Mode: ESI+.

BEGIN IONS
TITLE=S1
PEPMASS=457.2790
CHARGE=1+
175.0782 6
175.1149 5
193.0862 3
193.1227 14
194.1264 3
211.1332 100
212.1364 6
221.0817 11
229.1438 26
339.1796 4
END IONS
Ion formula C24H41O8+; adduct and structure open. Estimated probability 0.97. RT 6.8 min.
Peaks: 339.1796 C18H27O6+ | 229.1438 C12H21O4+ | 221.0817 C12H13O4+ | 211.1332 C12H19O3+ | 193.1227 C12H17O2+

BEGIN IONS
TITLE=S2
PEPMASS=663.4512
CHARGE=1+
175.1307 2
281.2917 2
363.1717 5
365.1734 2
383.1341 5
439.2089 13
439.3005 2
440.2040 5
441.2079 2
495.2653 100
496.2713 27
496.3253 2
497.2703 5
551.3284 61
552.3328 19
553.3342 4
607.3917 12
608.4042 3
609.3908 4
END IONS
Level 2: Tris(2,4-di-tert-butylphenyl)phosphate | C42H63O4P | [M+H]+ | CC(C)(C)c1ccc(OP(=O)(Oc2ccc(C(C)(C)C)cc2C(C)(C)C)Oc2ccc(C(C)(C)C)cc2C(C)(C)C)c(C(C)(C)C)c1 Isomers are not excluded. Compound class: Organic phosphoric acids and derivatives. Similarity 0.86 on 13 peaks. RT 11.3 min.
Peaks: 607.3917 C38H56O4P+ | 551.3284 C34H48O4P+ | 495.2653 C30H40O4P+

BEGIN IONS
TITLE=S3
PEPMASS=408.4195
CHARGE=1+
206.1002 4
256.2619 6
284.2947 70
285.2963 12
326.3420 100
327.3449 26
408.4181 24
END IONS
Likely formula C27H53NO ([M+H]+, ion C27H54NO+). Class: Fatty Acyls. Estimated probability 0.95. RT 10.5 min.
Peaks: 408.4181 C27H54NO+ (precursor) | 326.3420 C21H44NO+ | 284.2947 C18H38NO+

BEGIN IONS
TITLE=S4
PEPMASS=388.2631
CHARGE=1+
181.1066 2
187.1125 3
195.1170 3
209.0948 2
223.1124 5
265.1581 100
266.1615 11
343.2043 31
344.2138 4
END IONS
Tentative composition C27H34NO+. Estimated probability 0.79. RT 5.9 min.
Peaks: 343.2043 C25H27O+ | 265.1581 C19H21O+ | 223.1124 C16H15O+

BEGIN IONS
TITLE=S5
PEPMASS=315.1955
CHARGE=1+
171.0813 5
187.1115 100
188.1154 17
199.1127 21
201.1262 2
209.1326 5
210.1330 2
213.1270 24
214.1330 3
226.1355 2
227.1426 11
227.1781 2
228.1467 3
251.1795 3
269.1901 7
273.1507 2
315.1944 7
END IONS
C20H26O3, seen as [M+H]+. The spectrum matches 1,4a-dimethyl-9-oxo-7-propan-2-yl-3,4,10,10a-tetrahydro-2H-phenanthrene-1-carboxylic acid, CC(C)c1ccc2c(c1)C(=O)CC1C(C)(C(=O)O)CCCC21C (MSI level 2). Regioisomers cannot be ruled out by MS2. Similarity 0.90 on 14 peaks. RT 6.3 min.
Peaks: 315.1944 C20H27O3+ (precursor) | 269.1901 C19H25O+ | 251.1795 C19H23+ | 227.1426 C16H19O+ | 213.1270 C15H17O+ | 209.1326 C16H17+ | 187.1115 C13H15O+

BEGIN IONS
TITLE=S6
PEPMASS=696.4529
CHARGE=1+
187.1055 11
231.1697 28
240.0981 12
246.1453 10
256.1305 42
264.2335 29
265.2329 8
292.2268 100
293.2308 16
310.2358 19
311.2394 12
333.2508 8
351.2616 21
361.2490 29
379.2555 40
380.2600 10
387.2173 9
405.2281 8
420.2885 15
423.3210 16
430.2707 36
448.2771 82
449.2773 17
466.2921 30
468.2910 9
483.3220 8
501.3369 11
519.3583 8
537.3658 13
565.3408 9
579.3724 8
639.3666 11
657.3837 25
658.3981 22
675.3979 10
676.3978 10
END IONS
Likely formula C35H61N5O9 ([M+H]+, ion C35H62N5O9+). Class: Peptidomimetics. Estimated probability 0.97. RT 7.3 min.
Possible structures for C35H61N5O9 [M+H]+ (probability): Stephensiolide J, CCCCCCCCC=CCCCC(=O)NC1C(=O)NC(CO)C(=O)NC(CO)C(=O)NC(C(C)C)C(=O)NC(C(C)CC)C(=O)OC1C, p=16% | not listed, p=84%
Peaks: 579.3724 C30H51N4O7+ | 519.3583 C33H47N2O3+ | 468.2910 C20H42N3O9+ | 448.2771 C19H38N5O7+ | 430.2707 C24H36N3O4+ | 423.3210 C24H43N2O4+ | 420.2885 C25H40O5+• | 405.2281 C23H33O6+ | 387.2173 C23H31O5+ | 379.2555 C16H35N4O6+ | 361.2490 C21H33N2O3+ | 310.2358 C16H30N4O2+• | 292.2268 C18H30NO2+ | 246.1453 C10H20N3O4+ | 240.0981 C10H14N3O4+ | 231.1697 C11H23N2O3+

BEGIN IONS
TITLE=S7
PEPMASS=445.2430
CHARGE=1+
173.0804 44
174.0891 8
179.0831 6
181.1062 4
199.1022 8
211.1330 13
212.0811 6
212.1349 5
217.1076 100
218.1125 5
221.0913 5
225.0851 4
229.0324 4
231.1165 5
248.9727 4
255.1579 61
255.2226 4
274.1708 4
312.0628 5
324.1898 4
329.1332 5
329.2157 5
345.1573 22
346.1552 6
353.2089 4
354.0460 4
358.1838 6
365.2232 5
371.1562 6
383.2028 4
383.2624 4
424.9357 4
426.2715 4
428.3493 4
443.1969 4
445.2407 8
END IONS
Ion formula C22H37O9+; adduct and structure open. This ion alone may not settle the call. Estimated probability 0.93. RT 5.8 min.
Peaks: 445.2407 C22H37O9+ (precursor) | 255.1579 C14H23O4+ | 231.1165 C18H15+ | 217.1076 C10H17O5+ | 211.1330 C12H19O3+ | 173.0804 C8H13O4+

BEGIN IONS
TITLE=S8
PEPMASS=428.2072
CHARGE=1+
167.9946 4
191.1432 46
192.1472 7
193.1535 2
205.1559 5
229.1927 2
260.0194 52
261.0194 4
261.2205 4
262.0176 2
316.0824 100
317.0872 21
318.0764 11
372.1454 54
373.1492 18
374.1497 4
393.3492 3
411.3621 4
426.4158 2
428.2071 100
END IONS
Likely formula C25H33NOS2 ([M+H]+, ion C25H34NOS2+). Class: Benzothiazoles. Estimated probability 0.96. RT 9.5 min.
Peaks: 428.2071 C25H34NOS2+ (precursor) | 372.1454 C21H26NOS2+ | 316.0824 C17H18NOS2+ | 261.2205 C18H29O+ | 260.0194 C13H10NOS2+ | 191.1432 C13H19O+

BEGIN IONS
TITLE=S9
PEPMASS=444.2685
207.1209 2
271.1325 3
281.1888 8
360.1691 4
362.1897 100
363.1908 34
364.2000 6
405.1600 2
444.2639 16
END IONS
No confident match or formula. RT 6.4 min.

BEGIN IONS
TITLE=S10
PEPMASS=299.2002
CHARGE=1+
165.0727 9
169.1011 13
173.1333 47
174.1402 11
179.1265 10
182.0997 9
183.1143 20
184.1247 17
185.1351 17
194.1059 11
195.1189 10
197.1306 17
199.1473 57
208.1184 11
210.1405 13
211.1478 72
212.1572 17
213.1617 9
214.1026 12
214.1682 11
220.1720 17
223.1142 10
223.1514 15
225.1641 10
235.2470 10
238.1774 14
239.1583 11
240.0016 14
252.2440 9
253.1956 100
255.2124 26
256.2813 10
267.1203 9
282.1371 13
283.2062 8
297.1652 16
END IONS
Ion formula C20H27O2+; adduct and structure open. Estimated probability 1.00. RT 7.2 min.
Peaks: 253.1956 C19H25+ | 225.1641 C17H21+ | 211.1478 C16H19+ | 210.1405 C16H18+• | 199.1473 C15H19+ | 184.1247 C14H16+• | 174.1402 C13H18+• | 173.1333 C13H17+ | 169.1011 C13H13+

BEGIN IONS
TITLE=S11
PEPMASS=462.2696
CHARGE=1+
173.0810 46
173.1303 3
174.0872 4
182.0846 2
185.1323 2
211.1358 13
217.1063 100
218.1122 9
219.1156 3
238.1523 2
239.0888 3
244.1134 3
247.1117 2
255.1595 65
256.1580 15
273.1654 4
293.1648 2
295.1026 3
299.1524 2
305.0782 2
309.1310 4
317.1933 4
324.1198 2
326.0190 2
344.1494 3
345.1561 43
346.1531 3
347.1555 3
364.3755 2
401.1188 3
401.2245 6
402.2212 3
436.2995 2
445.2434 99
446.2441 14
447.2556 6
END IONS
Likely formula C22H36O9 ([M+NH4]+, ion C22H40NO9+). Class: Carboxylic acids and derivatives. Estimated probability 0.92. RT 5.8 min.
Peaks: 445.2434 C22H37O9+ | 255.1595 C14H23O4+ | 217.1063 C10H17O5+ | 211.1358 C15H17N+• | 173.0810 C8H13O4+

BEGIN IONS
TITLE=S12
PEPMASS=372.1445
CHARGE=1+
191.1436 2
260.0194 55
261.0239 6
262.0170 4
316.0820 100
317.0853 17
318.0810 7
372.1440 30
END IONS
Likely formula C21H25NOS2 ([M+H]+, ion C21H26NOS2+). Class: Benzothiazoles. Estimated probability 0.93. RT 8.6 min.
Possible structures for C21H25NOS2 [M+H]+ (probability): CC(C)(C)c1cc(Sc2nc3ccccc3s2)cc(C(C)(C)C)c1O (in silico), p=19% | CC(C)(C)c1cc(Sc2nc3ccccc3s2)c(O)c(C(C)(C)C)c1 (in silico), p=4% | not listed, p=77%
Peaks: 372.1440 C21H26NOS2+ (precursor) | 316.0820 C17H18NOS2+ | 260.0194 C13H10NOS2+

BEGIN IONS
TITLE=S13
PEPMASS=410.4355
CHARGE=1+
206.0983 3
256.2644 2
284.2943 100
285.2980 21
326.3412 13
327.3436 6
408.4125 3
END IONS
Likely formula C27H55NO ([M+H]+, ion C27H56NO+). Estimated probability 0.97. RT 10.6 min.
Possible structures for C27H55NO [M+H]+ (probability): N-nonyloctadecanamide, CCCCCCCCCCCCCCCCCC(=O)NCCCCCCCCC, p=14% | N-(7-methyloctyl)octadecanamide, CCCCCCCCCCCCCCCCCC(=O)NCCCCCCC(C)C, p=4% | not listed, p=82%
Peaks: 326.3412 C21H44NO+ | 284.2943 C18H38NO+

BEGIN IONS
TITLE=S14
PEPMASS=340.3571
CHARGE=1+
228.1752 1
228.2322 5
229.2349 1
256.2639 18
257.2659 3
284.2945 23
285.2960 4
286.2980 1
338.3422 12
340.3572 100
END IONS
Likely formula C22H45NO ([M+H]+, ion C22H46NO+). Estimated probability 0.98. RT 9.7 min.
Peaks: 340.3572 C22H46NO+ (precursor) | 284.2945 C18H38NO+ | 256.2639 C16H34NO+ | 228.2322 C14H30NO+

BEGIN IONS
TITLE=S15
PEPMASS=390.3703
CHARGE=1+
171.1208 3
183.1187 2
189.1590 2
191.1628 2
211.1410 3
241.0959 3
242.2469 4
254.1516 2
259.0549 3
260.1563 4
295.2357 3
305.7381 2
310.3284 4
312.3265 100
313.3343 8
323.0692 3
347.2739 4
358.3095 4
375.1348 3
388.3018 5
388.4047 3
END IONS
Likely formula C24H49NO ([M+Na]+, ion C24H49NNaO+). Class: Fatty Acyls. This ion alone may not settle the call. Estimated probability 0.91. RT 10.2 min.
Peaks: 312.3265 C20H42NO+ | 242.2469 C15H32NO+

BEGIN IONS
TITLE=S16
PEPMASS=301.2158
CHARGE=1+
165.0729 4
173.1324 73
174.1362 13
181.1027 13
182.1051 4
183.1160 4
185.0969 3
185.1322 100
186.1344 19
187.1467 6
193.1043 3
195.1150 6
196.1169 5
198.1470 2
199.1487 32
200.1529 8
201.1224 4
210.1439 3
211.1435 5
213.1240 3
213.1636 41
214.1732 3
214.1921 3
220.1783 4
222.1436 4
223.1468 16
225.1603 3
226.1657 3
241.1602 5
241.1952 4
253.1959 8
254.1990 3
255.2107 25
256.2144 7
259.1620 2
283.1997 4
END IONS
Likely formula C20H28O2 ([M+H]+, ion C20H29O2+). Estimated probability 0.96. RT 7.2 min.
Possible structures for C20H28O2 [M+H]+ (probability): dehydroabietic acid, CC(C)c1ccc2c(c1)CCC1C(C)(C(=O)O)CCCC21C, p=12% | CC(C)c1ccc2c(c1)CC(O)C1C(C)(C=O)CCCC21C, p=4% | CC(C)c1ccc2c(c1)CCC1C2(C)CCC(O)C1(C)C=O, p=4% | not listed, p=80%
Peaks: 255.2107 C19H27+ | 253.1959 C19H25+ | 241.1952 C18H25+ | 223.1468 C17H19+ | 213.1636 C16H21+ | 199.1487 C15H19+ | 185.1322 C14H17+ | 173.1324 C13H17+

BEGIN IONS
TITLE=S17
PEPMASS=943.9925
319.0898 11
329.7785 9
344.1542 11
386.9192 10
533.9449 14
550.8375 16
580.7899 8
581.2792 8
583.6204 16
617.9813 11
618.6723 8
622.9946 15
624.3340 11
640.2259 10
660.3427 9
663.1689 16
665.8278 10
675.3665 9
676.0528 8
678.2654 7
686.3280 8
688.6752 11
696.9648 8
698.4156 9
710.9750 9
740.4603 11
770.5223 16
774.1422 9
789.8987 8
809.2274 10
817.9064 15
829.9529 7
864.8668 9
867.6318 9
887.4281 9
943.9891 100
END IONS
Unknown. RT 3.6 min.

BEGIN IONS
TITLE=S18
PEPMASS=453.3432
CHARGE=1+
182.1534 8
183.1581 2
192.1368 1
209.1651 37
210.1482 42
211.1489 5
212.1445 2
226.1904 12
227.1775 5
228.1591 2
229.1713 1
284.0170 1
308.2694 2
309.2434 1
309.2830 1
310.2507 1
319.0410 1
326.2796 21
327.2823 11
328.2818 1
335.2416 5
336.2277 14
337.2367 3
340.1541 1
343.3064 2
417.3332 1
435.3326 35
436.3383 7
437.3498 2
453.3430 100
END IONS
Ion formula C24H45N4O4+; adduct and structure open. Class: Lactams. Estimated probability 0.99. RT 3.3 min.
Peaks: 453.3430 C24H45N4O4+ (precursor) | 435.3326 C24H43N4O3+ | 343.3064 C18H39N4O2+ | 336.2277 C18H30N3O3+ | 326.2796 C18H36N3O2+ | 308.2694 C18H34N3O+ | 226.1904 C12H24N3O+ | 210.1482 C12H20NO2+ | 209.1651 C12H21N2O+ | 182.1534 C11H20NO+

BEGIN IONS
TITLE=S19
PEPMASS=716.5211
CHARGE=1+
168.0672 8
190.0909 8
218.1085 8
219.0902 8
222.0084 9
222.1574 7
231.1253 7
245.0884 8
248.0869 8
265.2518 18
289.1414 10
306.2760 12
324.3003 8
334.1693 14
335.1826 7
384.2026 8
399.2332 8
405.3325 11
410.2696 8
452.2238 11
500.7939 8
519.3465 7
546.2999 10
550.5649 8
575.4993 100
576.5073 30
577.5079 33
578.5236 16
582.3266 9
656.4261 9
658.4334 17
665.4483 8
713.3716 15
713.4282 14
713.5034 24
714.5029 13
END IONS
Level 3: PE 34:2 | C39H74NO8P | [M+H]+. RT 9.0 min.
Peaks: 519.3465 C27H52O7P+ | 334.1693 C19H27O3P+• | 289.1414 C10H26O7P+ | 265.2518 C18H33O+

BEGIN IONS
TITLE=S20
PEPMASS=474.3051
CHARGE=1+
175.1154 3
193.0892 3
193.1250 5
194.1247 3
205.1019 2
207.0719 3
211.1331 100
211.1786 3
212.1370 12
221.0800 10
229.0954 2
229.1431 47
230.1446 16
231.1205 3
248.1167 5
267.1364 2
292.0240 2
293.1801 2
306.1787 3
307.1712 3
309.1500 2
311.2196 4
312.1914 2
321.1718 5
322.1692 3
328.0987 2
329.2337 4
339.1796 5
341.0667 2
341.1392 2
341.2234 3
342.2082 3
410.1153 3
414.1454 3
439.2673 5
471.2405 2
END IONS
Likely formula C24H40O8 ([M+NH4]+, ion C24H44NO8+). Estimated probability 0.92. RT 6.8 min.
Possible structures for C24H40O8 [M+NH4]+ (probability): O=C1CCCCC(=O)OCCCCCCOC(=O)CCCCC(=O)OCCCCCCO1 (in silico), p=12% | not listed, p=88%
Peaks: 439.2673 C24H39O7+ | 229.1431 C12H21O4+ | 221.0800 C12H13O4+ | 211.1331 C12H19O3+

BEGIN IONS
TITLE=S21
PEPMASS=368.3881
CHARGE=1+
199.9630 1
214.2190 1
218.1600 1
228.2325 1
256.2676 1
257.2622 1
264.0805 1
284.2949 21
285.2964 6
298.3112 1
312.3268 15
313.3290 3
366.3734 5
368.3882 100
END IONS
Likely formula C24H49NO ([M+H]+, ion C24H50NO+). Estimated probability 0.95. RT 10.2 min.
Possible structures for C24H49NO [M+H]+ (probability): N-hexyloctadecanamide, CCCCCCCCCCCCCCCCCC(=O)NCCCCCC, p=20% | not listed, p=80%
Peaks: 368.3882 C24H50NO+ (precursor) | 312.3268 C20H42NO+ | 284.2949 C18H38NO+ | 228.2325 C14H30NO+

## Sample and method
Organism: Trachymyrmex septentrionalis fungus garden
Instrument: maXis
Method: C18 reversed phase, ESI, maXis Q-TOF
Material: fungus garden
Extract: dichloromethane/methanol
Data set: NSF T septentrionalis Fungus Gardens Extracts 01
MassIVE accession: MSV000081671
